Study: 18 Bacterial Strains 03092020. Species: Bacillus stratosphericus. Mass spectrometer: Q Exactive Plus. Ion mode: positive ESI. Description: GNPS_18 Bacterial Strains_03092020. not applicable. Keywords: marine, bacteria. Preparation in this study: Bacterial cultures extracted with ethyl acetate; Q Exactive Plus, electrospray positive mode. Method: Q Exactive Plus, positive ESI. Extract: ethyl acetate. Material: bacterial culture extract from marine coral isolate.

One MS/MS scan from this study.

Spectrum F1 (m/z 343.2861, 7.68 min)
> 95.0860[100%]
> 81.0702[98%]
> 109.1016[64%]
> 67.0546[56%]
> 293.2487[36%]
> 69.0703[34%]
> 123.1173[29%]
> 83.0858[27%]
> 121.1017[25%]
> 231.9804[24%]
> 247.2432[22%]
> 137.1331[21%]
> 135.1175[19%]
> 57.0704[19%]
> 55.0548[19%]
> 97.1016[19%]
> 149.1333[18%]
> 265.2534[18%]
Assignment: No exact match. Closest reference: Nephromopsic acid, CCCCCCCCCCCCCC1OC(=O)C(C)C1C(=O)O ([M+CH3OH+H]+ 359.2792), shifted by -15.9949 (-O). Formula C19H34O3, [M+CH3OH+H]+. Treat the relationship as a lead only.
